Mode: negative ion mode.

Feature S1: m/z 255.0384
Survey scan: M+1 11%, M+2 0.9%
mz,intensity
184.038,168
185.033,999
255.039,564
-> Ion C11H6F3N2O2-, likely [M-H]- of C11H7F3N2O2; structure open. Class: Benzene and substituted derivatives. (p = 0.99). Elutes at 23 s. Collision energy 57.
Ranked candidates for C11H7F3N2O2 [M-H]-: N-[4-cyano-3-(trifluoromethyl)phenyl]-2-oxopropanamide, CC(=O)C(=O)Nc1ccc(C#N)c(C(F)(F)F)c1, p=0.24; none of these, p=0.76

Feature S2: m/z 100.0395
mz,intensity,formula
72.044,753,C3H6NO-
72.992,626,
100.039,999,precursor
-> Ion formula C4H6NO2-; adduct and structure open. Possibly formed in the source. (p = 0.93). Elutes at 57 s. Collision energy 57.

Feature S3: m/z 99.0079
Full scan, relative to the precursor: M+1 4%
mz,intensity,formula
55.018,248,C3H3O-
71.013,141,C3H3O2-
86.985,97,
99.008,999,precursor
-> Ion C4H3O3-, likely [M-H]- of C4H4O3; structure open. (p = 0.92). Elutes at 63 s. Collision energy 57.
Ranked candidates for C4H4O3 [M-H]-: Succinic anhydride, O=C1CCC(=O)O1, p=0.41; 4-oxooxetane-2-carbaldehyde, O=CC1CC(=O)O1, p=0.07; none of these, p=0.52

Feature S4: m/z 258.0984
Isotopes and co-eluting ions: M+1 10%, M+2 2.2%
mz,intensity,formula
84.045,92,C4H6NO-
128.071,418,C6H10NO2-
142.122,46,C8H16NO-
170.118,113,C9H16NO2-
196.098,50,C10H14NO3-
214.108,999,C10H16NO4-
221.842,47,
240.087,55,C11H14NO5-
258.098,637,precursor
-> Tentative composition C11H16NO6-. (p = 0.52). Elutes at 81 s. Collision energy 57.
Ranked candidates for C11H17NO6 [M-H]-: 2-(oxane-2-carbonylamino)pentanedioic acid, O=C(O)CCC(NC(=O)C1CCCCO1)C(=O)O, p=0.05; O=C(O)CCC(C(=O)O)N1CCCCC1C(=O)O (in silico), p=0.04; 2-[(2-methyloxolane-2-carbonyl)amino]pentanedioic acid, CC1(C(=O)NC(CCC(=O)O)C(=O)O)CCCO1, p=0.04; none of these, p=0.87

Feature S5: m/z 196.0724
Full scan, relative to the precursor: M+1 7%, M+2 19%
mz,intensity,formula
80.964,925,
104.938,111,
125.035,999,C5H5N2O2-
137.035,440,C6H5N2O2-
160.842,262,
189.956,101,
196.073,296,precursor
-> Ion C8H10N3O3-, likely [M-H]- of C8H11N3O3; structure open. (p = 0.91). Elutes at 91 s. Collision energy 57.

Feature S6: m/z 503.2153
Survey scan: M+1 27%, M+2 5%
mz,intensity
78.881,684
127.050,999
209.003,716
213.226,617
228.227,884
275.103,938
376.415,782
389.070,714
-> No confident match or formula. Elutes at 113 s. Collision energy 57.

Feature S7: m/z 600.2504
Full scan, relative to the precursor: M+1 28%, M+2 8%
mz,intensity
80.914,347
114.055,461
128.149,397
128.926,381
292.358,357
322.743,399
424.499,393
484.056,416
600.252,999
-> Unknown. Elutes at 114 s. Collision energy 57.

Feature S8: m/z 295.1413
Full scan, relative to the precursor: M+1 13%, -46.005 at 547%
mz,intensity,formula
104.941,296,
169.098,533,C8H13N2O2-
227.102,600,C10H15N2O4-
249.135,999,C12H17N4O2-
276.788,257,
-> Ion formula C13H19N4O4-; adduct and structure open. Class: Carboxylic acids and derivatives. Another ion of the same compound would help confirm this. (p = 0.98). Elutes at 119 s. Collision energy 57.

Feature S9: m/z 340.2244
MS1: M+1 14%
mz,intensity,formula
89.094,87,
130.087,155,C6H12NO2-
155.118,115,C8H15N2O-
183.150,258,C10H19N2O-
309.869,77,
336.856,101,
340.224,999,precursor
-> Ion C17H30N3O4-, likely [M-H]- of C17H31N3O4; structure open. (p = 0.95). Elutes at 126 s. Collision energy 57.
Ranked candidates for C17H31N3O4 [M-H]-: diprotin A, CCC(C)C(N)C(=O)N1CCCC1C(=O)NC(C(=O)O)C(C)CC, p=0.13; Leu-Pro-Ile, CCC(C)C(NC(=O)C1CCCN1C(=O)C(N)CC(C)C)C(=O)O, p=0.07; Ile-Pro-Leu, CCC(C)C(N)C(=O)N1CCCC1C(=O)NC(CC(C)C)C(=O)O, p=0.04; Leu-Pro-Leu, CC(C)CC(N)C(=O)N1CCCC1C(=O)NC(CC(C)C)C(=O)O, p=0.03; none of these, p=0.73

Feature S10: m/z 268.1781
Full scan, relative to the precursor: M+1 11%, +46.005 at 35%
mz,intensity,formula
58.040,39,
82.065,33,
92.025,42,C4H2N3-
111.019,151,C4H3N2O2-
126.030,49,C4H4N3O2-
129.102,43,C6H13N2O-
135.030,229,C5H3N4O-
136.035,177,
139.087,45,C7H11N2O-
140.071,51,C7H10NO2-
140.083,57,C6H10N3O-
141.066,37,
154.123,49,C9H16NO-
168.090,36,
225.170,58,C11H21N4O-
226.131,59,C9H16N5O2-
226.156,999,C11H20N3O2-
251.150,91,C12H19N4O2-
268.178,906,precursor
-> Tentative composition C12H22N5O2-. Class: Carboxylic acids and derivatives. (p = 0.83). Elutes at 128 s. Collision energy 57.

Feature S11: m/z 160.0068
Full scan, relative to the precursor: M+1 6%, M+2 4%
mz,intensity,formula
56.979,37,
72.975,132,C2HOS-
73.982,35,
116.017,999,C4H6NOS-
160.007,170,precursor
-> Ion C5H6NO3S-, likely [M-H]- of C5H7NO3S; structure open. (p = 0.99). Elutes at 133 s. Collision energy 57.
Ranked candidates for C5H7NO3S [M-H]-: 5-oxothiomorpholine-3-carboxylic acid, O=C1CSCC(C(=O)O)N1, p=0.14; 3-sulfanylidenemorpholine-2-carboxylic acid, O=C(O)C1OCCNC1=S, p=0.03; none of these, p=0.83

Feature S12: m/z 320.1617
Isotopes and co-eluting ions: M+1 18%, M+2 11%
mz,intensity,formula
74.024,584,C2H4NO2-
106.892,49,
115.087,482,C5H11N2O-
155.922,49,
160.076,211,C10H10NO-
168.169,51,
245.130,125,C14H17N2O2-
320.162,999,precursor
-> Ion formula C16H22N3O4-; adduct and structure open. Class: Polypeptides. (p = 1.00). Elutes at 142 s. Collision energy 57.

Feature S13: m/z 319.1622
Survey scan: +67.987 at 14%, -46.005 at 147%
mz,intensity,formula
57.914,247,
74.024,599,C2H4NO2-
168.112,279,C8H14N3O-
186.125,332,
243.147,644,
253.932,268,
273.157,999,C11H21N4O4-
277.236,334,
-> Ion formula C12H23N4O6-; adduct and structure open. Another ion of the same compound would help confirm this. (p = 0.95). Elutes at 143 s. Collision energy 57.

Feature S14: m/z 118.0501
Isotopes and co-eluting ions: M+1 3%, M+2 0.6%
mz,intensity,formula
72.008,551,C2H2NO2-
74.024,999,C2H4NO2-
118.050,231,precursor
-> Ion C4H8NO3-, likely [M-H]- of C4H9NO3; structure open. (p = 0.93). Elutes at 162 s. Collision energy 57.
Ranked candidates for C4H9NO3 [M-H]-: 2,3-dihydroxybutanamide, CC(O)C(O)C(N)=O, p=0.37; threonine, CC(O)C(N)C(=O)O, p=0.24; O-methylserine, COCC(N)C(=O)O, p=0.11; none of these, p=0.28

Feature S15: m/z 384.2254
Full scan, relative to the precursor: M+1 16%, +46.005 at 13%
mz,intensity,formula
84.016,89,
88.039,203,C3H6NO2-
141.103,145,C7H13N2O-
185.093,449,C8H13N2O3-
193.188,86,
204.233,82,
261.872,91,
278.273,90,
384.226,999,precursor
-> Ion C17H30N5O5-, likely [M-H]- of C17H31N5O5; structure open. Class: Polypeptides. (p = 0.92). Elutes at 178 s. Collision energy 57.
Ranked candidates for C17H31N5O5 [M-H]-: CC(NC(=O)C1CCCN1C(=O)C(C)NC(=O)C(N)CCCCN)C(=O)O (in silico), p=0.11; CC(N)C(=O)NC(CCCCN)C(=O)N1CCCC1C(=O)NC(C)C(=O)O (in silico), p=0.04; none of these, p=0.85

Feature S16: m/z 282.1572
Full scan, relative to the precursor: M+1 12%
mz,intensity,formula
73.903,135,
81.045,201,C4H5N2-
99.992,110,
110.071,165,C5H8N3-
145.098,337,C6H13N2O2-
154.152,108,
282.157,999,precursor
-> Ion C12H20N5O3-, likely [M-H]- of C12H21N5O3; structure open. Class: Carboxylic acids and derivatives. (p = 0.95). Elutes at 185 s. Collision energy 57.
Ranked candidates for C12H21N5O3 [M-H]-: Histidinyl-Lysine, NCCCCC(NC(=O)C(N)Cc1c[nH]cn1)C(=O)O, p=0.21; lysylhistidine, NCCCCC(N)C(=O)NC(Cc1cnc[nH]1)C(=O)O, p=0.13; NC(CCCCNC(=O)C(N)Cc1cnc[nH]1)C(=O)O (in silico), p=0.07; none of these, p=0.59

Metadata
Acquired on: Thermo Q Exactive HF hybrid Orbitrap
Study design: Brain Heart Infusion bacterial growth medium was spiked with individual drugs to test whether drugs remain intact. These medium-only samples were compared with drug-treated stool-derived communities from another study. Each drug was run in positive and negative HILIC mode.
Sample: run type: medium control; medium: Brain Heart Infusion; dose: 20 µM; material: bacterial growth medium; chromatography: HILIC; ACQUITY UPLC BEH Amide (150 x 2.1mm,1.7um)
Data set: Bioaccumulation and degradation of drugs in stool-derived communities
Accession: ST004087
